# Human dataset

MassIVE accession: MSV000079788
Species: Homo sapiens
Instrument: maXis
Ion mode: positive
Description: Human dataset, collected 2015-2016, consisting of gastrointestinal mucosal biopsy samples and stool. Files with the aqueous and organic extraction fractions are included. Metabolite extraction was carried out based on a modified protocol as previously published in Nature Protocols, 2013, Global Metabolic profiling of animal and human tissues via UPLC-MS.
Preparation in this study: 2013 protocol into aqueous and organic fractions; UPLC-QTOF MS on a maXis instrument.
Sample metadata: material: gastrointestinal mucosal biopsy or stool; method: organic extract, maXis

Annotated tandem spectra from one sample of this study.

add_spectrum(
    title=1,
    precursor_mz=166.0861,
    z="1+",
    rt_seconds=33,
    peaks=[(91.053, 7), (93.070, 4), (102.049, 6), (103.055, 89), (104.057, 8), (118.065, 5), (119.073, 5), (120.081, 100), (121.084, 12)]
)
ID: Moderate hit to Phenylalanine, NC(Cc1ccccc1)C(=O)O; C9H11NO2 as [M+H]+. The formula is firmer than the structure. (Organic acids and derivatives / Carboxylic acids and derivatives).
Annotated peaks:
91.053 = C7H7+ (loss of C2H5NO2)
93.070 = C7H9+ (loss of C2H3NO2)
103.055 = C8H7+ (loss of CH5NO2)
118.065 = C8H8N+ (loss of CH4O2)
120.081 = C8H10N+ (loss of CH2O2)

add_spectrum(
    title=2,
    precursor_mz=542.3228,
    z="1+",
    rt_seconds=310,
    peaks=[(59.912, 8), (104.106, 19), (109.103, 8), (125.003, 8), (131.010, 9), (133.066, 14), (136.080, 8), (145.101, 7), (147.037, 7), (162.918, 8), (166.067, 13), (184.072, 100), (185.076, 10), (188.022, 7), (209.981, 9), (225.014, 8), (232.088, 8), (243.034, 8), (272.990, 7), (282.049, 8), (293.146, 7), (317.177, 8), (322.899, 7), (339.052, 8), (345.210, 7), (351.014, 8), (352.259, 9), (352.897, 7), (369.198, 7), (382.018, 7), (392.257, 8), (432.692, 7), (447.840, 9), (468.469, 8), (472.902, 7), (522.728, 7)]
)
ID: Fragments are those of a lysophosphatidylcholine. Mass fits LPC 20:5, C28H48NO7P, as [M+H]+.
Annotated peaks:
104.106 = C5H14NO+
131.010 = CH8O5P+
145.101 = C11H13+
184.072 = C5H15NO4P+
209.981 = C4H5NO7P+
225.014 = C6H10O7P+
352.259 = C17H39NO4P+ (loss of C11H10O3)

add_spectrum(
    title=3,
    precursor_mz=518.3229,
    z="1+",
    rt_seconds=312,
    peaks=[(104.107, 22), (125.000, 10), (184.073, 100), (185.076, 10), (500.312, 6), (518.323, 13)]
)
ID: lysophosphatidylcholine; LPC 18:3; C26H48NO7P; [M+H]+. The chain is known only by its carbons and double bonds.
Annotated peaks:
104.107 = C5H14NO+
125.000 = C2H6O4P+
184.073 = C5H15NO4P+
500.312 = C26H47NO6P+ (loss of H2O)
518.323 = C26H49NO7P+ precursor

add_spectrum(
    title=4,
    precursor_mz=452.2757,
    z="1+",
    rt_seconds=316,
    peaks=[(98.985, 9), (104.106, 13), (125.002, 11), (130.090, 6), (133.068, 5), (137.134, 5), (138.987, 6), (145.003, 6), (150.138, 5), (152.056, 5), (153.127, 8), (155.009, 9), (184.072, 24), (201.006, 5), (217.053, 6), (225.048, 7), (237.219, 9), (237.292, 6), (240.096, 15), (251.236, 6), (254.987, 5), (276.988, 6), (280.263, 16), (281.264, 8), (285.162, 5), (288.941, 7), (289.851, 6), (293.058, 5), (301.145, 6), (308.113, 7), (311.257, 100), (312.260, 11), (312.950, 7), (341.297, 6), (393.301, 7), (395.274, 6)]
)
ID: Composition C21H43NO7P+; not identified further. (p = 1.00).
Annotated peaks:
98.985 = H4O4P+
104.106 = C5H14NO+
153.127 = C10H17O+
184.072 = C9H12O4+•
237.219 = C16H29O+
251.236 = C17H31O+
280.263 = C18H34NO+ (loss of C3H9O6P)
311.257 = C19H35O3+ (loss of C2H8NO4P)

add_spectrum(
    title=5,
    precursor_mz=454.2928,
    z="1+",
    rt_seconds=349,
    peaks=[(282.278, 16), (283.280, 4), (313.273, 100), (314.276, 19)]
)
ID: Level 3: LPE 16:0 | C21H44NO7P | [M+H]+. The spectrum gives chain length, not branching or attachment site.
Annotated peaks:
282.278 = C18H36NO+ (loss of C3H9O6P)
313.273 = C19H37O3+ (loss of C2H8NO4P)

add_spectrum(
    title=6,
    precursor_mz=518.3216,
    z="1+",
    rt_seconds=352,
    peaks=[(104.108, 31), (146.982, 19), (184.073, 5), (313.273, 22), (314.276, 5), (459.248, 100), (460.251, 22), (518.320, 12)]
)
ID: Lipid LPC 16:0 (C24H50NO7P, [M+Na]+); chains and positions are not fixed. (p = 0.96).
Annotated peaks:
104.108 = C5H14NO+
146.982 = C2H5NaO4P+
313.273 = C19H37O3+
459.248 = C21H41NaO7P+ (loss of C3H9N)
518.320 = C24H50NNaO7P+ precursor

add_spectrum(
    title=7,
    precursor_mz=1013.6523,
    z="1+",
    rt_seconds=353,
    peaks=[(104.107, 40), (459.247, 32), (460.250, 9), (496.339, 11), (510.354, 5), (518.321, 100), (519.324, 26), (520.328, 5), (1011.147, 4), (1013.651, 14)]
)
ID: Composition C48H100N2NaO14P2+; not identified further. Class: Glycerophospholipids. (p = 0.99).
Annotated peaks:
104.107 = C5H14NO+

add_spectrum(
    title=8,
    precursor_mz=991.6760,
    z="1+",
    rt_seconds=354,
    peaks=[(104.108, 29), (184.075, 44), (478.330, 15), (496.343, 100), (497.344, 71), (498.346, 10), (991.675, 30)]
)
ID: Composition C48H101N2O14P2+; not identified further. Class: Glycerophospholipids. (p = 0.98).
Annotated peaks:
184.075 = C12H10NO+
991.675 = C48H101N2O14P2+ precursor

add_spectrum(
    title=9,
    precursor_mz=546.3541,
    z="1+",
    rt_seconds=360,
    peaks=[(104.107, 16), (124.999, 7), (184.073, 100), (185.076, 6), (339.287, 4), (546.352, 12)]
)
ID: Ion C28H53NO7P+, likely [M+H]+ of C28H52NO7P; structure open. Class: Glycerophospholipids. (p = 0.99).
Annotated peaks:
104.107 = C5H14NO+
124.999 = C2H6O4P+
184.073 = C5H15NO4P+
339.287 = C21H39O3+
546.352 = C28H53NO7P+ precursor

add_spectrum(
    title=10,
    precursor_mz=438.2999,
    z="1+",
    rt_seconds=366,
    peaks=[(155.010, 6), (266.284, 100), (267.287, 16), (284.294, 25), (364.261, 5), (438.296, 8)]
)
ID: C21H44NO6P, seen as [M+H]+: LPE O-16:1. The chain is known only by its carbons and double bonds. Belongs to ether lysophosphatidylethanolamine.
Annotated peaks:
155.010 = C3H8O5P+
266.284 = C18H36N+ (loss of C3H9O6P)
284.294 = C18H38NO+ (loss of C3H7O5P)
364.261 = C18H39NO4P+ (loss of C3H6O2)
438.296 = C21H45NO6P+ precursor

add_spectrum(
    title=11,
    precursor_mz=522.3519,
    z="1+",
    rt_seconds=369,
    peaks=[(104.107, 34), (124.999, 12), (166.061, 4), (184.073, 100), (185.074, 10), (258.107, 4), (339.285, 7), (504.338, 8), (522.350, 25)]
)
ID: Level 3: LPC 18:1 | C26H52NO7P | [M+H]+.
Annotated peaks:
104.107 = C5H14NO+
124.999 = C2H6O4P+
184.073 = C5H15NO4P+
522.350 = C26H53NO7P+ precursor

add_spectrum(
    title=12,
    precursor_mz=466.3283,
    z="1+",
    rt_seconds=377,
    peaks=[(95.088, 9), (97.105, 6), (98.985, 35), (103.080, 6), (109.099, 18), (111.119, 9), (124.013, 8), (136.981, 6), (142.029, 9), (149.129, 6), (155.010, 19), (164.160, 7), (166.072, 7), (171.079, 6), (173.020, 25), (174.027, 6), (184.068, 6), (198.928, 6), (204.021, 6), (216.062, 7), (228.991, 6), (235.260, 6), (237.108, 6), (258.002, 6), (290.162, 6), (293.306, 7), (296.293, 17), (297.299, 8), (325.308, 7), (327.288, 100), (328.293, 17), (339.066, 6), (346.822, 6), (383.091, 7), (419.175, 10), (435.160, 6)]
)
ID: Composition C23H49NO6P+; not identified further. (p = 0.96).
Annotated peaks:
98.985 = H4O4P+
155.010 = C3H8O5P+
171.079 = C5H16O4P+
173.020 = C3H10O6P+
216.062 = C5H15NO6P+
296.293 = C19H38NO+ (loss of C4H11O5P)
325.308 = C21H41O2+ (loss of C2H8NO4P)
327.288 = C20H39O3+ (loss of C3H10NO3P)

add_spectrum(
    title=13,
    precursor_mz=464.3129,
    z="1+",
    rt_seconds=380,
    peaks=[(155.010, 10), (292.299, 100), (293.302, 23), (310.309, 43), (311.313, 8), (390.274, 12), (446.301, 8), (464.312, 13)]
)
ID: Lipid LPE O-18:2 (C23H46NO6P, [M+H]+), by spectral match. The chain is known only by its carbons and double bonds.
Annotated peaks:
155.010 = C3H8O5P+
292.299 = C20H38N+ (loss of C3H9O6P)
310.309 = C20H40NO+ (loss of C3H7O5P)
390.274 = C20H41NO4P+ (loss of C3H6O2)
446.301 = C23H45NO5P+ (loss of H2O)
464.312 = C23H47NO6P+ precursor

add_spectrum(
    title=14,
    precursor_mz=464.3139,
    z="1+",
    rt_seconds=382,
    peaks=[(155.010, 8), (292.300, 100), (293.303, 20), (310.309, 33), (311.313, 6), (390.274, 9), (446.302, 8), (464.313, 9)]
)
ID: LPE O-18:2, C23H46NO6P, [M+H]+ (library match). Double-bond position and branching are not determined.
Annotated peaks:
155.010 = C3H8O5P+
292.300 = C20H38N+ (loss of C3H9O6P)
310.309 = C20H40NO+ (loss of C3H7O5P)
390.274 = C20H41NO4P+ (loss of C3H6O2)
446.302 = C23H45NO5P+ (loss of H2O)
464.313 = C23H47NO6P+ precursor

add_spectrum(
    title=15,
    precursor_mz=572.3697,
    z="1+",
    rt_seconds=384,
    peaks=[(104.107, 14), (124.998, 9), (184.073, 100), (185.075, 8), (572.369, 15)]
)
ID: [M+H]+ of LPC 22:4, C30H54NO7P (rule-based lipid annotation).
Annotated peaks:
104.107 = C5H14NO+
184.073 = C5H15NO4P+
572.369 = C30H55NO7P+ precursor

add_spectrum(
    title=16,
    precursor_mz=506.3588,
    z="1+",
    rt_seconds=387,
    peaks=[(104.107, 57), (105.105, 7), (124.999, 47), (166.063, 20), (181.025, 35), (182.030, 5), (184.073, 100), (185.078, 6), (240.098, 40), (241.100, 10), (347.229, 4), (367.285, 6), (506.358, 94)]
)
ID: Lipid LPC O-18:2 (C26H52NO6P, [M+H]+); chains and positions are not fixed. (p = 0.91).
Annotated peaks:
104.107 = C5H14NO+
124.999 = C2H6O4P+
166.063 = C5H13NO3P+
181.025 = C5H10O5P+
184.073 = C5H15NO4P+
240.098 = C8H19NO5P+
506.358 = C26H53NO6P+ precursor

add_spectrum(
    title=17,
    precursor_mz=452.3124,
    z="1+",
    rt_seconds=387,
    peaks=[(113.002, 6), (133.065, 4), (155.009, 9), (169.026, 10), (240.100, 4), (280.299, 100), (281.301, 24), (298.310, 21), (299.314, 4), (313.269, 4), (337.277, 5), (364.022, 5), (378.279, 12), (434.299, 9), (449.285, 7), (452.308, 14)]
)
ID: Ion C22H47NO6P+, likely [M+H]+ of C22H46NO6P; structure open. (p = 0.92).
Annotated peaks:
133.065 = C9H9O+
155.009 = C3H8O5P+
169.026 = C4H10O5P+
280.299 = C19H38N+ (loss of C3H9O6P)
298.310 = C19H40NO+ (loss of C3H7O5P)
452.308 = C22H47NO6P+ precursor

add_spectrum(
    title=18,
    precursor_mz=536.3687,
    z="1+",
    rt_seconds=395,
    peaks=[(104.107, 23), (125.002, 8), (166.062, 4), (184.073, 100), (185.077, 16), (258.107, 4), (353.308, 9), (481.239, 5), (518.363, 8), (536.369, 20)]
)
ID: LPC 19:1, C27H54NO7P, [M+H]+; lysophosphatidylcholine by its class-specific fragments. Double-bond position and branching are not determined.
Annotated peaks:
104.107 = C5H14NO+
166.062 = C5H13NO3P+
184.073 = C5H15NO4P+
518.363 = C27H53NO6P+ (loss of H2O)
536.369 = C27H55NO7P+ precursor
